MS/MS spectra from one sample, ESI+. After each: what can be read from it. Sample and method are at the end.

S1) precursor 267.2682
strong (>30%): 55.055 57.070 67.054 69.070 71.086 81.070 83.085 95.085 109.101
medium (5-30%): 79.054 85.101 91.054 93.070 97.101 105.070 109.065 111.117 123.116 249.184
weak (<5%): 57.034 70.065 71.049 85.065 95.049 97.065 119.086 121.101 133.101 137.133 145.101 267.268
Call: Ion formula C18H35O+; adduct and structure open. (p = 1.00). Elutes at 0.1 min.
Structure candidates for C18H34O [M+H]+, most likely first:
octadec-1-yn-3-ol, C#CC(O)CCCCCCCCCCCCCCC: 5%
octadec-1-en-5-one, C=CCCC(=O)CCCCCCCCCCCCC: 5%
octadec-17-en-6-one, C=CCCCCCCCCCCC(=O)CCCCC: 4%
none of these: 86%
Peak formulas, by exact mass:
m/z 55.055 C4H7+
m/z 57.070 C4H9+
m/z 67.054 C5H7+
m/z 69.070 C5H9+
m/z 71.049 C4H7O+
m/z 71.086 C5H11+
m/z 79.054 C6H7+
m/z 81.070 C6H9+
m/z 83.085 C6H11+
m/z 85.065 C5H9O+
m/z 85.101 C6H13+
m/z 93.070 C7H9+
m/z 95.085 C7H11+
m/z 97.101 C7H13+
m/z 109.101 C8H13+
m/z 111.117 C8H15+
m/z 121.101 C9H13+
m/z 123.116 C9H15+
m/z 267.268 C18H35O+ precursor

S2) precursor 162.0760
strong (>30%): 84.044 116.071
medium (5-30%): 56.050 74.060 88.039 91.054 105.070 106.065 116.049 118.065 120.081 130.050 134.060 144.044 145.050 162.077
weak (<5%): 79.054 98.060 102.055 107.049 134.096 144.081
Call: C6H11NO4, [M+H]+: Glutamic acid gamma methyl ester or an isomer (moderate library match). COC(=O)CCC(N)C(=O)O. Elutes at 0.1 min.
Peak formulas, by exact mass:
m/z 56.050 C3H6N+
m/z 84.044 C4H6NO+ loss of C2H6O3
m/z 98.060 C5H8NO+ loss of CH2O2 + H2O
m/z 102.055 C4H8NO2+ loss of C2H4O2
m/z 116.071 C5H10NO2+ loss of CH2O2
m/z 130.050 C5H8NO3+ loss of CH4O
m/z 162.077 C6H12NO4+ precursor

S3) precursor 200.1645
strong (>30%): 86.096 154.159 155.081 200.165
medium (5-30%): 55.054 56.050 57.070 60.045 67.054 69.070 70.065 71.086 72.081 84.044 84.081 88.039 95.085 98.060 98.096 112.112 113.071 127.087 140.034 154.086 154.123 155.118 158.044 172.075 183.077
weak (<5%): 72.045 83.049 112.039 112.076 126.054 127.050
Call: Ion formula C11H22NO2+; adduct and structure open. (p = 0.99). Elutes at 0.1 min.
Peak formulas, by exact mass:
m/z 55.054 C4H7+
m/z 56.050 C3H6N+
m/z 57.070 C4H9+
m/z 60.045 C2H6NO+
m/z 67.054 C5H7+
m/z 69.070 C5H9+
m/z 70.065 C4H8N+
m/z 71.086 C5H11+
m/z 72.045 C3H6NO+
m/z 72.081 C4H10N+
m/z 83.049 C5H7O+
m/z 84.044 C4H6NO+
m/z 84.081 C5H10N+
m/z 86.096 C5H12N+
m/z 88.039 C3H6NO2+
m/z 95.085 C7H11+
m/z 98.060 C5H8NO+
m/z 98.096 C6H12N+
m/z 112.076 C6H10NO+ loss of C5H12O
m/z 112.112 C7H14N+ loss of C4H8O2
m/z 154.123 C9H16NO+ loss of C2H6O
m/z 154.159 C10H20N+ loss of CH2O2
m/z 200.165 C11H22NO2+ precursor

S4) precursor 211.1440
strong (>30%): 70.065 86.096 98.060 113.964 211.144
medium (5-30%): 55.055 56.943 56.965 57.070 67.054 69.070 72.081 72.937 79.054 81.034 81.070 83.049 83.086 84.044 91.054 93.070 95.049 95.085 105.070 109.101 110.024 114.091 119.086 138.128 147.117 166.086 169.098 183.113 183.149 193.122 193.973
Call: Ion C11H19N2O2+, likely [M+H]+ of C11H18N2O2; structure open. Class: Carboxylic acids and derivatives. (p = 0.91). Elutes at 0.1 min.
Structure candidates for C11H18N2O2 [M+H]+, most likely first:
Cyclo(proline-leucine), CC(C)CC1NC(=O)C2CCCN2C1=O: 48%
none of these: 52%
Peak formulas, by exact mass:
m/z 55.055 C4H7+
m/z 57.070 C4H9+
m/z 67.054 C5H7+
m/z 69.070 C5H9+
m/z 70.065 C4H8N+
m/z 72.081 C4H10N+
m/z 79.054 C6H7+
m/z 81.034 C5H5O+
m/z 81.070 C6H9+
m/z 83.049 C5H7O+
m/z 83.086 C6H11+
m/z 84.044 C4H6NO+
m/z 86.096 C5H12N+
m/z 91.054 C7H7+
m/z 93.070 C7H9+
m/z 95.049 C6H7O+
m/z 95.085 C7H11+
m/z 98.060 C5H8NO+
m/z 105.070 C8H9+
m/z 109.101 C8H13+
m/z 110.024 C5H4NO2+
m/z 114.091 C6H12NO+ loss of C5H7NO
m/z 119.086 C9H11+ loss of C2H8N2O2
m/z 138.128 C9H16N+ loss of C2H3NO2
m/z 166.086 C9H12NO2+ loss of C2H7N
m/z 183.113 C9H15N2O2+ loss of C2H4
m/z 183.149 C10H19N2O+ loss of CO
m/z 211.144 C11H19N2O2+ precursor

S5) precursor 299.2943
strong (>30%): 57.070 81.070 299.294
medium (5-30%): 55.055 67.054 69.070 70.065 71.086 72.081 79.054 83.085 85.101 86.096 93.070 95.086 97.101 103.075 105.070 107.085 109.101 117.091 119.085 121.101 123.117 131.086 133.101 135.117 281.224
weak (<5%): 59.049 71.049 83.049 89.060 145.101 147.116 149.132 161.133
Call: Ion C19H39O2+; neutral C19H38O2, RDBE 1; structure open. Elutes at 0.1 min.
Peak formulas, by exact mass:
m/z 55.055 C4H7+
m/z 57.070 C4H9+
m/z 59.049 C3H7O+
m/z 67.054 C5H7+
m/z 69.070 C5H9+
m/z 71.049 C4H7O+
m/z 71.086 C5H11+
m/z 79.054 C6H7+
m/z 81.070 C6H9+
m/z 83.049 C5H7O+
m/z 83.085 C6H11+
m/z 85.101 C6H13+
m/z 93.070 C7H9+
m/z 95.086 C7H11+
m/z 97.101 C7H13+
m/z 103.075 C5H11O2+
m/z 107.085 C8H11+
m/z 109.101 C8H13+
m/z 117.091 C6H13O2+
m/z 121.101 C9H13+
m/z 123.117 C9H15+
m/z 135.117 C10H15+
m/z 149.132 C11H17+
m/z 299.294 C19H39O2+ precursor

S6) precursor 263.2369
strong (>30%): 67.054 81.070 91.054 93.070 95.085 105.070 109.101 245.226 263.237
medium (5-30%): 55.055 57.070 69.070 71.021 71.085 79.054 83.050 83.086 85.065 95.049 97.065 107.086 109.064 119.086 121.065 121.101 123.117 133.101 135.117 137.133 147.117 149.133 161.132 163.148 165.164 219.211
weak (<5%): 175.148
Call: Ion formula C18H31O+; adduct and structure open. Class: Fatty Acyls. (p = 1.00). Elutes at 0.1 min.
Peak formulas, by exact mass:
m/z 55.055 C4H7+
m/z 57.070 C4H9+
m/z 67.054 C5H7+
m/z 69.070 C5H9+
m/z 71.085 C5H11+
m/z 79.054 C6H7+
m/z 81.070 C6H9+
m/z 83.050 C5H7O+
m/z 83.086 C6H11+
m/z 85.065 C5H9O+
m/z 91.054 C7H7+
m/z 93.070 C7H9+
m/z 95.049 C6H7O+
m/z 95.085 C7H11+
m/z 97.065 C6H9O+
m/z 105.070 C8H9+
m/z 107.086 C8H11+
m/z 109.064 C7H9O+
m/z 109.101 C8H13+
m/z 119.086 C9H11+
m/z 121.065 C8H9O+
m/z 121.101 C9H13+
m/z 123.117 C9H15+
m/z 133.101 C10H13+
m/z 135.117 C10H15+
m/z 137.133 C10H17+
m/z 147.117 C11H15+
m/z 149.133 C11H17+
m/z 161.132 C12H17+
m/z 163.148 C12H19+
m/z 165.164 C12H21+ loss of C6H10O
m/z 175.148 C13H19+ loss of C5H12O
m/z 219.211 C16H27+ loss of C2H4O
m/z 245.226 C18H29+ loss of H2O
m/z 263.237 C18H31O+ precursor

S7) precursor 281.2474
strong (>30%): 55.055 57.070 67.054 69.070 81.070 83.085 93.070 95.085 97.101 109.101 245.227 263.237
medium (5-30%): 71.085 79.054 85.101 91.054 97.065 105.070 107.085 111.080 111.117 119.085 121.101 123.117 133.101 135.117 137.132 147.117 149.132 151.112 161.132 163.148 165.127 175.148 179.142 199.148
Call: [M+H]+ of FA 18:2, C18H32O2; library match, given at the level the spectrum supports. Double-bond position and branching are not determined. Elutes at 0.1 min.
Peak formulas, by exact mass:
m/z 55.055 C4H7+
m/z 57.070 C4H9+
m/z 67.054 C5H7+
m/z 69.070 C5H9+
m/z 71.085 C5H11+
m/z 79.054 C6H7+
m/z 81.070 C6H9+
m/z 83.085 C6H11+
m/z 85.101 C6H13+
m/z 91.054 C7H7+
m/z 93.070 C7H9+
m/z 95.085 C7H11+
m/z 97.065 C6H9O+
m/z 97.101 C7H13+
m/z 105.070 C8H9+
m/z 107.085 C8H11+
m/z 109.101 C8H13+
m/z 111.117 C8H15+
m/z 119.085 C9H11+
m/z 121.101 C9H13+
m/z 123.117 C9H15+
m/z 133.101 C10H13+
m/z 135.117 C10H15+
m/z 137.132 C10H17+
m/z 147.117 C11H15+
m/z 149.132 C11H17+
m/z 151.112 C10H15O+
m/z 163.148 C12H19+
m/z 165.127 C11H17O+
m/z 179.142 C12H19O+
m/z 245.227 C18H29+ loss of 2 H2O
m/z 263.237 C18H31O+ loss of H2O

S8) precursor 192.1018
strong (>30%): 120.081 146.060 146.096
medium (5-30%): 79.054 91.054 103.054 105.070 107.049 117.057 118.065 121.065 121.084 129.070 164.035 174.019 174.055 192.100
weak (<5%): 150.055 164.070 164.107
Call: Ion formula C11H14NO2+; adduct and structure open. (p = 0.99). Elutes at 0.1 min.
Peak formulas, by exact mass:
m/z 79.054 C6H7+
m/z 91.054 C7H7+
m/z 103.054 C8H7+ loss of C3H7NO2
m/z 105.070 C8H9+ loss of C3H5NO2
m/z 107.049 C7H7O+ loss of C4H7NO
m/z 118.065 C8H8N+ loss of C3H6O2
m/z 120.081 C8H10N+ loss of C3H4O2
m/z 121.065 C8H9O+ loss of C3H5NO
m/z 129.070 C10H9+ loss of CH5NO2
m/z 146.060 C9H8NO+ loss of C2H6O
m/z 146.096 C10H12N+ loss of CH2O2
m/z 150.055 C8H8NO2+ loss of C3H6
m/z 164.070 C9H10NO2+ loss of C2H4
m/z 164.107 C10H14NO+ loss of CO
m/z 192.100 C11H14NO2+ precursor

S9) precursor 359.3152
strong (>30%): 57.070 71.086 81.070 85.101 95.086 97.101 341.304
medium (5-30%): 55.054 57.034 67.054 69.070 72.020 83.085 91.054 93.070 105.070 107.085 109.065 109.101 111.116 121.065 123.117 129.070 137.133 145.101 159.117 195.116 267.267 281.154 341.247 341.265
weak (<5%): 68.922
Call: Ion C21H43O4+, likely [M+H]+ of C21H42O4; structure open. (p = 0.98). Elutes at 0.1 min.
Peak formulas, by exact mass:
m/z 55.054 C4H7+
m/z 57.034 C3H5O+
m/z 57.070 C4H9+
m/z 67.054 C5H7+
m/z 69.070 C5H9+
m/z 71.086 C5H11+
m/z 81.070 C6H9+
m/z 83.085 C6H11+
m/z 85.101 C6H13+
m/z 91.054 C7H7+
m/z 93.070 C7H9+
m/z 95.086 C7H11+
m/z 97.101 C7H13+
m/z 105.070 C8H9+
m/z 107.085 C8H11+
m/z 109.065 C7H9O+
m/z 109.101 C8H13+
m/z 111.116 C8H15+
m/z 121.065 C8H9O+
m/z 123.117 C9H15+
m/z 137.133 C10H17+
m/z 145.101 C11H13+
m/z 159.117 C12H15+
m/z 267.267 C18H35O+ loss of C3H8O3
m/z 341.304 C21H41O3+ loss of H2O

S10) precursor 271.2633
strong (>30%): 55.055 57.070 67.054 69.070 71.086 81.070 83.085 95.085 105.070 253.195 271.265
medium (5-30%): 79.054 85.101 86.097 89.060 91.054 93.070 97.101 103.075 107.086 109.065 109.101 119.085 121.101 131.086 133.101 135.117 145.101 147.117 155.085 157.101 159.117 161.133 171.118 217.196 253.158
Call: Ion C17H35O2+, likely [M+H]+ of C17H34O2; structure open. Class: Fatty Acyls. (p = 0.99). Elutes at 0.1 min.
Peak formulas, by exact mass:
m/z 55.055 C4H7+
m/z 57.070 C4H9+
m/z 67.054 C5H7+
m/z 69.070 C5H9+
m/z 71.086 C5H11+
m/z 79.054 C6H7+
m/z 81.070 C6H9+
m/z 83.085 C6H11+
m/z 85.101 C6H13+
m/z 93.070 C7H9+
m/z 95.085 C7H11+
m/z 97.101 C7H13+
m/z 103.075 C5H11O2+
m/z 107.086 C8H11+
m/z 109.101 C8H13+
m/z 121.101 C9H13+
m/z 135.117 C10H15+
m/z 271.265 C17H35O2+ precursor

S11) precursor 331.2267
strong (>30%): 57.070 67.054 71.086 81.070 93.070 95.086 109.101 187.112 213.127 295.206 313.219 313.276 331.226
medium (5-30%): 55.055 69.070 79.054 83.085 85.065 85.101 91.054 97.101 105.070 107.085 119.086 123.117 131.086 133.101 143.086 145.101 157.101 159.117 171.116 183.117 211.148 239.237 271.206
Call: Ion formula C21H31O3+; adduct and structure open. Class: Steroids and steroid derivatives. (p = 1.00). Elutes at 0.1 min.
Peak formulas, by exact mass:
m/z 55.055 C4H7+
m/z 57.070 C4H9+
m/z 67.054 C5H7+
m/z 69.070 C5H9+
m/z 71.086 C5H11+
m/z 79.054 C6H7+
m/z 81.070 C6H9+
m/z 83.085 C6H11+
m/z 85.065 C5H9O+
m/z 85.101 C6H13+
m/z 91.054 C7H7+
m/z 93.070 C7H9+
m/z 95.086 C7H11+
m/z 97.101 C7H13+
m/z 105.070 C8H9+
m/z 107.085 C8H11+
m/z 109.101 C8H13+
m/z 119.086 C9H11+
m/z 123.117 C9H15+
m/z 131.086 C10H11+
m/z 133.101 C10H13+
m/z 143.086 C11H11+
m/z 145.101 C11H13+
m/z 157.101 C12H13+
m/z 159.117 C12H15+
m/z 171.116 C13H15+
m/z 183.117 C14H15+
m/z 187.112 C13H15O+
m/z 211.148 C16H19+
m/z 213.127 C15H17O+
m/z 271.206 C19H27O+ loss of C2H4O2
m/z 295.206 C21H27O+ loss of 2 H2O
m/z 331.226 C21H31O3+ precursor

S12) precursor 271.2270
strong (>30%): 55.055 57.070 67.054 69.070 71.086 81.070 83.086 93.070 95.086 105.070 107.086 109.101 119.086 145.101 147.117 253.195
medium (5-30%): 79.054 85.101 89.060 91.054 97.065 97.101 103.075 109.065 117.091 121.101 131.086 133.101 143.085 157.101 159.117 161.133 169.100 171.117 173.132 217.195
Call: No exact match. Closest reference: MG 12:0 ([M+H-H2O]+ 257.2111), shifted by +14.0157 (+CH2). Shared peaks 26, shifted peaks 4. That gives C16H31O3+. The link is tentative. Elutes at 0.1 min.
Peak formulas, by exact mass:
m/z 55.055 C4H7+
m/z 57.070 C4H9+
m/z 67.054 C5H7+
m/z 69.070 C5H9+
m/z 71.086 C5H11+
m/z 79.054 C6H7+
m/z 81.070 C6H9+
m/z 83.086 C6H11+
m/z 85.101 C6H13+
m/z 91.054 C7H7+
m/z 93.070 C7H9+
m/z 95.086 C7H11+
m/z 97.065 C6H9O+
m/z 97.101 C7H13+
m/z 103.075 C5H11O2+
m/z 105.070 C8H9+
m/z 107.086 C8H11+
m/z 109.101 C8H13+
m/z 117.091 C6H13O2+
m/z 119.086 C9H11+
m/z 121.101 C9H13+
m/z 133.101 C10H13+
m/z 145.101 C11H13+
m/z 147.117 C11H15+
m/z 173.132 C13H17+ loss of C3H14O3

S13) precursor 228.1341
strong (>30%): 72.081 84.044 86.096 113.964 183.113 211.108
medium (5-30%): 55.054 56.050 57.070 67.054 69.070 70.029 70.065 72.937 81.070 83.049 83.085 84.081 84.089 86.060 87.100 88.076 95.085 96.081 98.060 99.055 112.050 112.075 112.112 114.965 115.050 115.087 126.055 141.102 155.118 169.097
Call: Ion formula C10H18N3O3+; adduct and structure open. (p = 0.92). Elutes at 0.2 min.
Structure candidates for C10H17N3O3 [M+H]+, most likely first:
CC(C)C1NC(=O)C(CCC(N)=O)NC1=O (in silico): 13%
Cordycedipeptide A, CCC(C)C1NC(=O)C(CC(N)=O)NC1=O: 8%
CC(C)CC1NC(=O)C(CC(N)=O)NC1=O: 5%
none of these: 74%
Peak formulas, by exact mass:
m/z 55.054 C4H7+
m/z 56.050 C3H6N+
m/z 57.070 C4H9+
m/z 67.054 C5H7+
m/z 69.070 C5H9+
m/z 70.029 C3H4NO+
m/z 70.065 C4H8N+
m/z 72.081 C4H10N+
m/z 81.070 C6H9+
m/z 83.049 C5H7O+
m/z 83.085 C6H11+
m/z 84.044 C4H6NO+
m/z 84.081 C5H10N+
m/z 86.060 C4H8NO+
m/z 86.096 C5H12N+
m/z 88.076 C4H10NO+
m/z 95.085 C7H11+
m/z 96.081 C6H10N+
m/z 98.060 C5H8NO+
m/z 99.055 C4H7N2O+
m/z 112.050 C4H6N3O+
m/z 112.075 C6H10NO+
m/z 112.112 C7H14N+
m/z 115.050 C4H7N2O2+
m/z 115.087 C5H11N2O+
m/z 126.055 C6H8NO2+
m/z 141.102 C7H13N2O+ loss of C3H5NO2
m/z 155.118 C8H15N2O+ loss of C2H3NO2
m/z 169.097 C8H13N2O2+ loss of C2H5NO
m/z 183.113 C9H15N2O2+ loss of CH3NO
m/z 211.108 C10H15N2O3+ loss of NH3

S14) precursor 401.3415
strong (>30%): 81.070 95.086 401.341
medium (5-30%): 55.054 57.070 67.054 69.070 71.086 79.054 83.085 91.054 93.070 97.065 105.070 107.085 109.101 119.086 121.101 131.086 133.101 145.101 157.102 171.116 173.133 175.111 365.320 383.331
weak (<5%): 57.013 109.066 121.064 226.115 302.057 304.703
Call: Ion formula C27H45O2+; adduct and structure open. (p = 1.00). Elutes at 0.2 min.
Peak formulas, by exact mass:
m/z 55.054 C4H7+
m/z 57.070 C4H9+
m/z 67.054 C5H7+
m/z 69.070 C5H9+
m/z 71.086 C5H11+
m/z 79.054 C6H7+
m/z 81.070 C6H9+
m/z 83.085 C6H11+
m/z 91.054 C7H7+
m/z 93.070 C7H9+
m/z 95.086 C7H11+
m/z 97.065 C6H9O+
m/z 105.070 C8H9+
m/z 107.085 C8H11+
m/z 109.101 C8H13+
m/z 119.086 C9H11+
m/z 121.064 C8H9O+
m/z 121.101 C9H13+
m/z 131.086 C10H11+
m/z 133.101 C10H13+
m/z 145.101 C11H13+
m/z 157.102 C12H13+
m/z 171.116 C13H15+
m/z 173.133 C13H17+
m/z 175.111 C12H15O+
m/z 365.320 C27H41+ loss of 2 H2O
m/z 383.331 C27H43O+ loss of H2O
m/z 401.341 C27H45O2+ precursor

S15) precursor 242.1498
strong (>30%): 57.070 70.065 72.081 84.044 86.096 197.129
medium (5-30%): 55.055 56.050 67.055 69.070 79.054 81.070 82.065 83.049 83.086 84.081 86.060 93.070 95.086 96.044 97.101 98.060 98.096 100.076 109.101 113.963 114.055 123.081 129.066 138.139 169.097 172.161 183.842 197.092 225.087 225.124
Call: Ion C11H20N3O3+, likely [M+H]+ of C11H19N3O3; structure open. Class: Carboxylic acids and derivatives. (p = 0.70). Elutes at 0.2 min.
Structure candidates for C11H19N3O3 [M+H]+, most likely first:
CC(C)CC1NC(=O)C(CCC(N)=O)NC1=O: 45%
3-(5-butan-2-yl-3,6-dioxopiperazin-2-yl)propanamide, CCC(C)C1NC(=O)C(CCC(N)=O)NC1=O (in silico): 7%
none of these: 48%
Peak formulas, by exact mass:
m/z 55.055 C4H7+
m/z 56.050 C3H6N+
m/z 57.070 C4H9+
m/z 67.055 C5H7+
m/z 69.070 C5H9+
m/z 70.065 C4H8N+
m/z 72.081 C4H10N+
m/z 79.054 C6H7+
m/z 81.070 C6H9+
m/z 82.065 C5H8N+
m/z 83.049 C5H7O+
m/z 83.086 C6H11+
m/z 84.044 C4H6NO+
m/z 84.081 C5H10N+
m/z 86.060 C4H8NO+
m/z 86.096 C5H12N+
m/z 93.070 C7H9+
m/z 95.086 C7H11+
m/z 96.044 C5H6NO+
m/z 97.101 C7H13+
m/z 98.060 C5H8NO+
m/z 98.096 C6H12N+
m/z 100.076 C5H10NO+
m/z 109.101 C8H13+
m/z 114.055 C5H8NO2+
m/z 123.081 C8H11O+
m/z 129.066 C5H9N2O2+
m/z 169.097 C8H13N2O2+ loss of C3H7NO
m/z 197.092 C9H13N2O3+ loss of C2H7N
m/z 197.129 C10H17N2O2+ loss of CH3NO
m/z 225.124 C11H17N2O3+ loss of NH3

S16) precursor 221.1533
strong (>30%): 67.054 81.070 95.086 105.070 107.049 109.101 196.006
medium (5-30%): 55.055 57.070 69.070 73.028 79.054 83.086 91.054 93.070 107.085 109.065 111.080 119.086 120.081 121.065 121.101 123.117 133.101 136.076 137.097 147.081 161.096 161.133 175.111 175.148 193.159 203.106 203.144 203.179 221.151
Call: Ion formula C14H21O2+; adduct and structure open. (p = 1.00). Elutes at 0.2 min.
Peak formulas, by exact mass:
m/z 55.055 C4H7+
m/z 57.070 C4H9+
m/z 67.054 C5H7+
m/z 69.070 C5H9+
m/z 73.028 C3H5O2+
m/z 79.054 C6H7+
m/z 81.070 C6H9+
m/z 83.086 C6H11+
m/z 91.054 C7H7+
m/z 93.070 C7H9+
m/z 95.086 C7H11+
m/z 105.070 C8H9+
m/z 107.049 C7H7O+
m/z 107.085 C8H11+
m/z 109.065 C7H9O+
m/z 109.101 C8H13+
m/z 111.080 C7H11O+
m/z 119.086 C9H11+
m/z 121.065 C8H9O+
m/z 121.101 C9H13+
m/z 123.117 C9H15+ loss of C5H6O2
m/z 133.101 C10H13+ loss of C4H8O2
m/z 137.097 C9H13O+ loss of C5H8O
m/z 147.081 C10H11O+ loss of C4H10O
m/z 161.096 C11H13O+ loss of C3H8O
m/z 161.133 C12H17+ loss of C2H4O2
m/z 175.111 C12H15O+ loss of C2H6O
m/z 175.148 C13H19+ loss of CH2O2
m/z 193.159 C13H21O+ loss of CO
m/z 203.144 C14H19O+ loss of H2O
m/z 221.151 C14H21O2+ precursor

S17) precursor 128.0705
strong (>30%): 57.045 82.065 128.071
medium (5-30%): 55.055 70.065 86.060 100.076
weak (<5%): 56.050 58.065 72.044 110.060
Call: Ion formula C6H10NO2+; adduct and structure open. Class: Carboxylic acids and derivatives. (p = 1.00). Elutes at 0.2 min.
Peak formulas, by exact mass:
m/z 55.055 C4H7+ loss of C2H3NO2
m/z 70.065 C4H8N+ loss of C2H2O2
m/z 82.065 C5H8N+ loss of CH2O2
m/z 86.060 C4H8NO+ loss of C2H2O
m/z 100.076 C5H10NO+ loss of CO
m/z 128.071 C6H10NO2+ precursor

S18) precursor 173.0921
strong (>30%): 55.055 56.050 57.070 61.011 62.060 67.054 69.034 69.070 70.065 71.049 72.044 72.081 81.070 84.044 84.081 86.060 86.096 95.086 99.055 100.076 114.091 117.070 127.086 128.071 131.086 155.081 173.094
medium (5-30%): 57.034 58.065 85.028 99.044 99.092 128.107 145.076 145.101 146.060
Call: Ion formula C7H13N2O3+; adduct and structure open. (p = 0.96). Elutes at 0.2 min.
Peak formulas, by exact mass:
m/z 55.055 C4H7+
m/z 56.050 C3H6N+
m/z 57.034 C3H5O+
m/z 57.070 C4H9+
m/z 58.065 C3H8N+
m/z 62.060 C2H8NO+
m/z 67.054 C5H7+
m/z 69.034 C4H5O+
m/z 69.070 C5H9+
m/z 70.065 C4H8N+
m/z 71.049 C4H7O+
m/z 72.044 C3H6NO+
m/z 72.081 C4H10N+
m/z 81.070 C6H9+ loss of CH4N2O3
m/z 84.044 C4H6NO+ loss of C3H7NO2
m/z 84.081 C5H10N+ loss of C2H3NO3
m/z 85.028 C4H5O2+ loss of C3H8N2O
m/z 86.060 C4H8NO+ loss of C3H5NO2
m/z 86.096 C5H12N+ loss of C2HNO3
m/z 99.044 C5H7O2+ loss of C2H6N2O
m/z 99.055 C4H7N2O+ loss of C3H6O2
m/z 99.092 C5H11N2+ loss of C2H2O3
m/z 100.076 C5H10NO+ loss of C2H3NO2
m/z 114.091 C6H12NO+ loss of CHNO2
m/z 127.086 C6H11N2O+ loss of CH2O2
m/z 128.071 C6H10NO2+ loss of CH3NO
m/z 155.081 C7H11N2O2+ loss of H2O
m/z 173.094 C7H13N2O3+ precursor

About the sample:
MS platform: Q Exactive
Run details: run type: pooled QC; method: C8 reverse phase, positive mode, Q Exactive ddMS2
Project: Mice GIMap Small-Intestine Positive
MassIVE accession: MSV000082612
